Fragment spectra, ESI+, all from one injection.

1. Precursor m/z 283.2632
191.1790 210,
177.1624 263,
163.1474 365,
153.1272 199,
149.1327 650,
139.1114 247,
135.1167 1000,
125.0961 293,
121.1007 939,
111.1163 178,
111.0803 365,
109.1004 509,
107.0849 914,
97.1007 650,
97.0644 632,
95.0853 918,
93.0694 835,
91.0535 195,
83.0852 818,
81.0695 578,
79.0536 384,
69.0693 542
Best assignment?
Ion formula C18H35O2+; adduct and structure open. Class: Fatty Acyls. Retention time: 7.6 min.
Fragment ions: 69.0693 C5H9+ | 79.0536 C6H7+ | 81.0695 C6H9+ | 83.0852 C6H11+ | 91.0535 C7H7+ | 93.0694 C7H9+ | 95.0853 C7H11+ | 97.0644 C6H9O+ | 97.1007 C7H13+ | 107.0849 C8H11+ | 109.1004 C8H13+ | 111.0803 C7H11O+ | 111.1163 C8H15+ | 125.0961 C8H13O+ | 135.1167 C10H15+ | 139.1114 C9H15O+ | 149.1327 C11H17+ | 153.1272 C10H17O+

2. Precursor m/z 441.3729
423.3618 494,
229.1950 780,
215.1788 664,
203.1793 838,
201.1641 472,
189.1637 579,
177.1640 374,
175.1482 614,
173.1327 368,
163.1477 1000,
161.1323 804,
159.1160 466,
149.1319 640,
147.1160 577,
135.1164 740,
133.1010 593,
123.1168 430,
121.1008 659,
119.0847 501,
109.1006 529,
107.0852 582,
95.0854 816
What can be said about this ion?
Neutral formula C30H48O2 ([M+H]+); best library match Soyaspongenol C, SMILES CC1(C)C=CC2(C)CCC3(C)C(=CCC4C5(C)CCC(O)C(C)(CO)C5CCC43C)C2C1. (Lipids and lipid-like molecules / Prenol lipids). Retention time: 7.8 min.
Fragment ions: 95.0854 C7H11+ | 107.0852 C8H11+ | 109.1006 C8H13+ | 119.0847 C9H11+ | 123.1168 C9H15+ | 133.1010 C10H13+ | 135.1164 C10H15+ | 147.1160 C11H15+ | 149.1319 C11H17+ | 159.1160 C12H15+ | 161.1323 C12H17+ | 163.1477 C12H19+ | 173.1327 C13H17+ | 175.1482 C13H19+ | 177.1640 C13H21+ | 189.1637 C14H21+ | 201.1641 C15H21+ | 203.1793 C15H23+ | 215.1788 C16H23+ | 229.1950 C17H25+ | 423.3618 C30H47O+ loss of H2O

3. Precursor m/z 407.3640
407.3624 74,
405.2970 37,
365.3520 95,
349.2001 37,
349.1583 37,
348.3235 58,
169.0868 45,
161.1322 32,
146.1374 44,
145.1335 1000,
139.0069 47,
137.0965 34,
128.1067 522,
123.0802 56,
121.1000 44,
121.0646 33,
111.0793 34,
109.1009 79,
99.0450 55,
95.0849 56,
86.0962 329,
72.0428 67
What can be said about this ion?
C25H47N2O2+; most likely C25H46N2O2 as [M+H]+. No structure assigned. Class: Carboximidic acids and derivatives. Retention time: 7.9 min.
Fragment ions: 86.0962 C5H12N+ | 95.0849 C7H11+ | 109.1009 C8H13+ | 128.1067 C7H14NO+ | 145.1335 C7H17N2O+ | 365.3520 C23H45N2O+ loss of C2H2O | 407.3624 C25H47N2O2+ (precursor)

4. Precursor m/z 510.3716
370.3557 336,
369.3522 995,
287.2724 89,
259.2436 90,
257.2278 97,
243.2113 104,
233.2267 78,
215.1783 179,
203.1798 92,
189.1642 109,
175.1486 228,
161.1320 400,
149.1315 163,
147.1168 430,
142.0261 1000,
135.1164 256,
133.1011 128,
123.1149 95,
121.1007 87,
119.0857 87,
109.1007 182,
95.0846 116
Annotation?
Level 2: C29H52NO4P | [M+H]+ | CC(C)CCCC(C)C1CCC2C3CC=C4CC(OP(=O)(O)OCCN)CCC4(C)C3CCC12C. Retention time: 8.3 min.
Fragment ions: 95.0846 C7H11+ | 109.1007 C8H13+ | 119.0857 C9H11+ | 133.1011 C10H13+ | 135.1164 C10H15+ | 142.0261 C2H9NO4P+ | 147.1168 C11H15+ | 149.1315 C11H17+ | 161.1320 C12H17+ | 175.1486 C13H19+ | 189.1642 C14H21+ | 203.1798 C15H23+ | 215.1783 C16H23+ | 233.2267 C17H29+ | 243.2113 C18H27+ | 287.2724 C21H35+ | 369.3522 C27H45+

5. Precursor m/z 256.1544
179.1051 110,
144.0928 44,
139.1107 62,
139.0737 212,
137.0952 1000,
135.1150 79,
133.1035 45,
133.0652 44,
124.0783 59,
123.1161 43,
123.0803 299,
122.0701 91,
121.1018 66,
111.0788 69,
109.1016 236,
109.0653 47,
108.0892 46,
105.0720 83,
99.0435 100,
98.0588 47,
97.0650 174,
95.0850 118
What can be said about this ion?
Ion formula C13H22NO4+; adduct and structure open. Retention time: 9.4 min.
Fragment ions: 95.0850 C7H11+ | 97.0650 C6H9O+ | 99.0435 C5H7O2+ | 109.0653 C7H9O+ | 109.1016 C8H13+ | 123.1161 C9H15+ | 133.0652 C9H9O+ | 137.0952 C9H13O+ | 139.1107 C9H15O+

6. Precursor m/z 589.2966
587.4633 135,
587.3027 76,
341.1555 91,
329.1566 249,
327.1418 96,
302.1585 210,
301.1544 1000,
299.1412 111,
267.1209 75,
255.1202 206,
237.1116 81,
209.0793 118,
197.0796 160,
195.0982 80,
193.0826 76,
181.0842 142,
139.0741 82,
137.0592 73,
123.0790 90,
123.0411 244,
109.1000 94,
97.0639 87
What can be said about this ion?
No annotation. Retention time: 9.5 min.

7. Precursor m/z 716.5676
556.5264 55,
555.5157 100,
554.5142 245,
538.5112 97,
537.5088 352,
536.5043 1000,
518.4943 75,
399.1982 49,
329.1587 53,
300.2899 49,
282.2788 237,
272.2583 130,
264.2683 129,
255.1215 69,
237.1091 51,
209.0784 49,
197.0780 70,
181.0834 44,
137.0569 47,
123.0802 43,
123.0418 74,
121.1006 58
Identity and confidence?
Ion formula C40H78NO9+; adduct and structure open. Class: Sphingolipids. Retention time: 10.0 min.
Fragment ions: 264.2683 C18H34N+ | 272.2583 C16H34NO2+ | 282.2788 C18H36NO+ | 300.2899 C18H38NO2+ | 329.1587 C16H25O7+ | 518.4943 C34H64NO2+ | 536.5043 C34H66NO3+ | 554.5142 C34H68NO4+

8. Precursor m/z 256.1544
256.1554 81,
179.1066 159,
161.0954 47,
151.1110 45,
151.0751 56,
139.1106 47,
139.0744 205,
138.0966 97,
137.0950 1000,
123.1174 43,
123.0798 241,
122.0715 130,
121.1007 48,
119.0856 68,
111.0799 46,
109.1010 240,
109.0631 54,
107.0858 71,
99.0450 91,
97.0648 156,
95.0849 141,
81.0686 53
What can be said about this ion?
Ion formula C13H22NO4+; adduct and structure open. Retention time: 10.5 min.
Fragment ions: 95.0849 C7H11+ | 97.0648 C6H9O+ | 107.0858 C8H11+ | 109.1010 C8H13+ | 111.0799 C7H11O+ | 119.0856 C9H11+ | 122.0715 C8H10O+• | 123.1174 C9H15+ | 137.0950 C9H13O+ | 139.0744 C8H11O2+ | 139.1106 C9H15O+ | 151.0751 C9H11O2+ | 151.1110 C10H15O+ | 161.0954 C11H13O+ loss of C2H9NO3 | 179.1066 C11H15O2+ loss of C2H7NO2 | 256.1554 C13H22NO4+ (precursor)

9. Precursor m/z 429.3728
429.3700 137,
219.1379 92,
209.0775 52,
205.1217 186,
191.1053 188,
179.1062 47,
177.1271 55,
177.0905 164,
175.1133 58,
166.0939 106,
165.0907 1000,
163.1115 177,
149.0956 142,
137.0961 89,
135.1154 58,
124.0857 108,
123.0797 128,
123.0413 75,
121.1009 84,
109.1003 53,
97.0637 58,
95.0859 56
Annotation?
Ion formula C29H49O2+; adduct and structure open. Class: Prenol lipids. Retention time: 10.6 min.
Fragment ions: 95.0859 C7H11+ | 97.0637 C6H9O+ | 109.1003 C8H13+ | 137.0961 C9H13O+ | 149.0956 C10H13O+ | 163.1115 C11H15O+ | 165.0907 C10H13O2+ | 177.0905 C11H13O2+ | 177.1271 C12H17O+ | 179.1062 C11H15O2+ | 191.1053 C12H15O2+ | 205.1217 C13H17O2+ | 219.1379 C14H19O2+ | 429.3700 C29H49O2+ (precursor)
Ranked candidates for C29H48O2 [M+H]+: Cc1c(C)c2c(c(C)c1O)CCC(C)(C=CCC(C)CCCC(C)CCCC(C)C)O2 (0.26) | none of these (0.74)

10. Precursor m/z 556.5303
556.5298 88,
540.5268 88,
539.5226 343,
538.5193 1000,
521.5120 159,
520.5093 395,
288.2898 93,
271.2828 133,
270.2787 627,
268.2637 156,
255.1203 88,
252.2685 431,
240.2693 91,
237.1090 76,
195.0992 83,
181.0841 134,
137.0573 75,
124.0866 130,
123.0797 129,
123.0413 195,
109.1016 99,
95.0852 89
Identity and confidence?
C34H70NO4+; most likely C34H69NO4 as [M+H]+. No structure assigned. Class: Sphingolipids. Retention time: 10.6 min.
Fragment ions: 95.0852 C7H11+ | 109.1016 C8H13+ | 252.2685 C17H34N+ | 268.2637 C17H34NO+ | 270.2787 C17H36NO+ | 288.2898 C17H38NO2+ | 520.5093 C34H66NO2+ loss of 2 H2O | 538.5193 C34H68NO3+ loss of H2O | 556.5298 C34H70NO4+ (precursor)

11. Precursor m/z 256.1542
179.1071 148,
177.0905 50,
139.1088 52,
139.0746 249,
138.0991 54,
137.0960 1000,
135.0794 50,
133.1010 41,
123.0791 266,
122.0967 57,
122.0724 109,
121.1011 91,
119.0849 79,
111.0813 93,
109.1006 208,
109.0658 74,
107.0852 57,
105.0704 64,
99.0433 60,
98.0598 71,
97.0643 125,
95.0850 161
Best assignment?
Ion formula C13H22NO4+; adduct and structure open. Retention time: 10.7 min.
Fragment ions: 95.0850 C7H11+ | 97.0643 C6H9O+ | 98.0598 C5H8NO+ | 99.0433 C5H7O2+ | 105.0704 C8H9+ | 107.0852 C8H11+ | 109.1006 C8H13+ | 119.0849 C9H11+ | 122.0724 C8H10O+• | 122.0967 C8H12N+ | 133.1010 C10H13+ | 135.0794 C9H11O+ | 137.0960 C9H13O+ | 139.0746 C8H11O2+ | 177.0905 C11H13O2+ loss of C2H9NO2 | 179.1071 C11H15O2+ loss of C2H7NO2

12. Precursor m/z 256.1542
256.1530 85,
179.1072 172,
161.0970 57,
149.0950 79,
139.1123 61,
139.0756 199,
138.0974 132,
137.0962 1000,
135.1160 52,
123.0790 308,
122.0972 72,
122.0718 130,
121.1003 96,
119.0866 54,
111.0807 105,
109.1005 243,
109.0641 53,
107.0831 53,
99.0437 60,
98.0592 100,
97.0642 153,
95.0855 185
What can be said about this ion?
Ion formula C13H22NO4+; adduct and structure open. Retention time: 10.8 min.
Fragment ions: 95.0855 C7H11+ | 97.0642 C6H9O+ | 98.0592 C5H8NO+ | 99.0437 C5H7O2+ | 109.0641 C7H9O+ | 109.1005 C8H13+ | 111.0807 C7H11O+ | 122.0718 C8H10O+• | 135.1160 C10H15+ | 137.0962 C9H13O+ | 139.0756 C8H11O2+ | 139.1123 C9H15O+ | 149.0950 C10H13O+ | 179.1072 C11H15O2+ loss of C2H7NO2 | 256.1530 C13H22NO4+ (precursor)

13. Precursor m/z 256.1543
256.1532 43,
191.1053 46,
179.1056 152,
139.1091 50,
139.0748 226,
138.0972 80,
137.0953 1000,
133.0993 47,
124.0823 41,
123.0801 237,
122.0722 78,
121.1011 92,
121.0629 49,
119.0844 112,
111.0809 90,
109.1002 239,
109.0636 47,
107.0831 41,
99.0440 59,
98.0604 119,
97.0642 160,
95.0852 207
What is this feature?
Ion formula C13H22NO4+; adduct and structure open. Retention time: 10.8 min.
Fragment ions: 95.0852 C7H11+ | 97.0642 C6H9O+ | 98.0604 C5H8NO+ | 99.0440 C5H7O2+ | 109.0636 C7H9O+ | 109.1002 C8H13+ | 111.0809 C7H11O+ | 119.0844 C9H11+ | 137.0953 C9H13O+ | 139.0748 C8H11O2+ | 179.1056 C11H15O2+ loss of C2H7NO2 | 256.1532 C13H22NO4+ (precursor)

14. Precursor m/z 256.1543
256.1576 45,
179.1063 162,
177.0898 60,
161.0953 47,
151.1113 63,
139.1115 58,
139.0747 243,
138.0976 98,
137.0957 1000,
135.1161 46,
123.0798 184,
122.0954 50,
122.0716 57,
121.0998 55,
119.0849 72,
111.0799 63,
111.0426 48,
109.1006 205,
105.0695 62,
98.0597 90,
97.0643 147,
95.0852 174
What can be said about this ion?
Ion formula C13H22NO4+; adduct and structure open. Retention time: 10.8 min.
Fragment ions: 95.0852 C7H11+ | 97.0643 C6H9O+ | 98.0597 C5H8NO+ | 105.0695 C8H9+ | 109.1006 C8H13+ | 111.0799 C7H11O+ | 119.0849 C9H11+ | 122.0954 C8H12N+ | 135.1161 C10H15+ | 137.0957 C9H13O+ | 139.0747 C8H11O2+ | 139.1115 C9H15O+ | 151.1113 C10H15O+ | 161.0953 C11H13O+ loss of C2H9NO3 | 177.0898 C11H13O2+ loss of C2H9NO2 | 179.1063 C11H15O2+ loss of C2H7NO2

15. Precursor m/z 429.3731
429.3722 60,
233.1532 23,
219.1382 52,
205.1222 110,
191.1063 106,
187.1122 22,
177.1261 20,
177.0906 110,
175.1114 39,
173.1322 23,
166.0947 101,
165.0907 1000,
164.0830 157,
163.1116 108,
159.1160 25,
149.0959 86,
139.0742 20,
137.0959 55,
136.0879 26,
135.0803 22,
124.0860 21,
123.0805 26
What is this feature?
C29H49O2+; most likely C29H48O2 as [M+H]+. No structure assigned. Class: Prenol lipids. Retention time: 11.0 min.
Fragment ions: 137.0959 C9H13O+ | 149.0959 C10H13O+ | 163.1116 C11H15O+ | 164.0830 C10H12O2+• | 165.0907 C10H13O2+ | 177.0906 C11H13O2+ | 191.1063 C12H15O2+ | 205.1222 C13H17O2+ | 219.1382 C14H19O2+ | 429.3722 C29H49O2+ (precursor)
Ranked candidates for C29H48O2 [M+H]+: C=C(C)CCCC(C)CCCC(C)CCCC1(C)CCc2c(C)c(O)c(C)c(C)c2O1 (0.30) | C=C(C)C(CCC(C)CCCC(C)C)CCC1(C)CCc2c(C)c(O)c(C)c(C)c2O1 (0.03) | none of these (0.67)

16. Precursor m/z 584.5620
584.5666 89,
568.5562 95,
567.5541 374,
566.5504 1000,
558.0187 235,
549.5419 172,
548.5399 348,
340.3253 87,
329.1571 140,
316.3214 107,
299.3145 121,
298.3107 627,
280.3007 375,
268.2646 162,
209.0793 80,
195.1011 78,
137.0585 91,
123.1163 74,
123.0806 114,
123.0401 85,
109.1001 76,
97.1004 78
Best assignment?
C36H74NO4+; most likely C36H73NO4 as [M+H]+. No structure assigned. Class: Sphingolipids. Retention time: 11.2 min.
Fragment ions: 97.1004 C7H13+ | 109.1001 C8H13+ | 123.1163 C9H15+ | 298.3107 C19H40NO+ | 316.3214 C19H42NO2+ | 548.5399 C36H70NO2+ loss of 2 H2O | 566.5504 C36H72NO3+ loss of H2O | 584.5666 C36H74NO4+ (precursor)

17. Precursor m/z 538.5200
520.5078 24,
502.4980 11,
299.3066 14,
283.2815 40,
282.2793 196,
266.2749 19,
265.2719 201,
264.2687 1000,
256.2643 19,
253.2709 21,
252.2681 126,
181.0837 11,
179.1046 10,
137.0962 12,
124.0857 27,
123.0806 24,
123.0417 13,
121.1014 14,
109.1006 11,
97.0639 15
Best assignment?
ceramide; Cer 18:1;O2/16:0; C34H67NO3; [M+H]+. Retention time: 11.2 min.
Fragment ions: 252.2681 C17H34N+ | 264.2687 C18H34N+ | 282.2793 C18H36NO+

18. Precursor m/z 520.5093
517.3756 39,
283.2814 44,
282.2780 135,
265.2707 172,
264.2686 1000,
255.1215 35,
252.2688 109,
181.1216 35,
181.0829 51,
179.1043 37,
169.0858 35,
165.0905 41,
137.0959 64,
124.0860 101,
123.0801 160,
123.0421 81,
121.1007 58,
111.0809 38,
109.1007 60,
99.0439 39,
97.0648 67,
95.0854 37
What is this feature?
Fragments are those of a ceramide. Mass fits Cer 18:1;O2/16:0, C34H67NO3, as [M+H-H2O]+. Retention time: 11.2 min.
Fragment ions: 97.0648 C6H9O+ | 109.1007 C8H13+ | 137.0959 C9H13O+ | 165.0905 C10H13O2+ | 252.2688 C17H34N+ | 264.2686 C18H34N+ | 282.2780 C18H36NO+

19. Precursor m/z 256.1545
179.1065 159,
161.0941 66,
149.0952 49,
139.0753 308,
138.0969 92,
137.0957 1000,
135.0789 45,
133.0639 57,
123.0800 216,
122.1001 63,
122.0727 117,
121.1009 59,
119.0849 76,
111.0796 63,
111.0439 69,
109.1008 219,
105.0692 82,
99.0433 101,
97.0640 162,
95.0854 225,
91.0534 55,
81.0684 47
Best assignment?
Ion formula C13H22NO4+; adduct and structure open. Retention time: 11.4 min.
Fragment ions: 91.0534 C7H7+ | 95.0854 C7H11+ | 97.0640 C6H9O+ | 99.0433 C5H7O2+ | 105.0692 C8H9+ | 109.1008 C8H13+ | 111.0439 C6H7O2+ | 111.0796 C7H11O+ | 119.0849 C9H11+ | 122.0727 C8H10O+• | 133.0639 C9H9O+ | 137.0957 C9H13O+ | 139.0753 C8H11O2+ | 149.0952 C10H13O+ | 179.1065 C11H15O2+ loss of C2H7NO2

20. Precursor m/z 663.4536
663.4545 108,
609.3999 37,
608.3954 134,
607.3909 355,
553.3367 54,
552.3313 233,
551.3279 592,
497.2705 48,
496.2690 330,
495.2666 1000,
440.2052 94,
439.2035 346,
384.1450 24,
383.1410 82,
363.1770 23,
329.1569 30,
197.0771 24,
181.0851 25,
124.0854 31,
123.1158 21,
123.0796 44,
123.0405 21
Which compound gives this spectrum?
Tris(2,4-di-tert-butylphenyl)phosphate, C42H63O4P, [M+H]+, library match (level 2). SMILES CC(C)(C)c1ccc(OP(=O)(Oc2ccc(C(C)(C)C)cc2C(C)(C)C)Oc2ccc(C(C)(C)C)cc2C(C)(C)C)c(C(C)(C)C)c1. Belongs to Organic phosphoric acids and derivatives. Retention time: 11.5 min.
Fragment ions: 383.1410 C22H24O4P+ | 439.2035 C26H32O4P+ | 495.2666 C30H40O4P+ | 551.3279 C34H48O4P+ | 607.3909 C38H56O4P+ loss of C4H8 | 663.4545 C42H64O4P+ (precursor)

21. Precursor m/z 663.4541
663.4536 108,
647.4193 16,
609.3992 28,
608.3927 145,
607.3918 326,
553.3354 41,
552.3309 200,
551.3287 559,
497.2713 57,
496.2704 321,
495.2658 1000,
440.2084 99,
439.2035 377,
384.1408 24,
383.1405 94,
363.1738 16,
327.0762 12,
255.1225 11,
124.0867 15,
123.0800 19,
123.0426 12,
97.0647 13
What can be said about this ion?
Neutral formula C42H63O4P ([M+H]+); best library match Tris(2,4-di-tert-butylphenyl)phosphate, SMILES CC(C)(C)c1ccc(OP(=O)(Oc2ccc(C(C)(C)C)cc2C(C)(C)C)Oc2ccc(C(C)(C)C)cc2C(C)(C)C)c(C(C)(C)C)c1. Class: Organic acids and derivatives > Organic phosphoric acids and derivatives. Retention time: 11.5 min.
Fragment ions: 383.1405 C22H24O4P+ | 439.2035 C26H32O4P+ | 495.2658 C30H40O4P+ | 551.3287 C34H48O4P+ | 607.3918 C38H56O4P+ loss of C4H8 | 663.4536 C42H64O4P+ (precursor)

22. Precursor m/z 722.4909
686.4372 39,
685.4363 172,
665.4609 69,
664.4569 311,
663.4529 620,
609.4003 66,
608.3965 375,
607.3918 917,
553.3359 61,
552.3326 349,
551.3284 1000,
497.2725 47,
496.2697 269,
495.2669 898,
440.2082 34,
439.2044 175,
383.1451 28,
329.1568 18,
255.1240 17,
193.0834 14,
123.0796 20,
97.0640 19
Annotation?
Unknown. Retention time: 11.6 min.

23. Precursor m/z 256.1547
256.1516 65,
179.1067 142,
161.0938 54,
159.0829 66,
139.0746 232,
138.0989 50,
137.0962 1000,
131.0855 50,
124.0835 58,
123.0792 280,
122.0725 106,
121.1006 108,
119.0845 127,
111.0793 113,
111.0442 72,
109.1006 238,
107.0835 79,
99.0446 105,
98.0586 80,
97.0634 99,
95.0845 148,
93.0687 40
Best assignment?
Ion formula C13H22NO4+; adduct and structure open. Retention time: 11.8 min.
Fragment ions: 93.0687 C7H9+ | 95.0845 C7H11+ | 99.0446 C5H7O2+ | 109.1006 C8H13+ | 111.0442 C6H7O2+ | 111.0793 C7H11O+ | 119.0845 C9H11+ | 122.0725 C8H10O+• | 131.0855 C10H11+ | 137.0962 C9H13O+ | 139.0746 C8H11O2+ | 179.1067 C11H15O2+ loss of C2H7NO2 | 256.1516 C13H22NO4+ (precursor)

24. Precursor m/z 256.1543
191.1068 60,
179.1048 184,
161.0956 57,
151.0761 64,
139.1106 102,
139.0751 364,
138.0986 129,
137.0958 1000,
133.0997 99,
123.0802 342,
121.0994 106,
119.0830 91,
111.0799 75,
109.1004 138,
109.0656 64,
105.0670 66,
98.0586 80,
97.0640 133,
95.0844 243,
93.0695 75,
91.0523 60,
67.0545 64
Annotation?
Ion formula C13H22NO4+; adduct and structure open. Retention time: 11.9 min.
Fragment ions: 67.0545 C5H7+ | 93.0695 C7H9+ | 97.0640 C6H9O+ | 109.0656 C7H9O+ | 109.1004 C8H13+ | 111.0799 C7H11O+ | 137.0958 C9H13O+ | 139.0751 C8H11O2+ | 139.1106 C9H15O+ | 151.0761 C9H11O2+ | 161.0956 C11H13O+ loss of C2H9NO3 | 191.1068 C12H15O2+ loss of CH7NO2

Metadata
Species named by the depositors: Homo sapiens
Mass spectrometer: maXis
Method: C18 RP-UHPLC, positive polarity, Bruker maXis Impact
Extract: ethanol
Title: CIAO C18-LC-MS/MS Positive Polarity
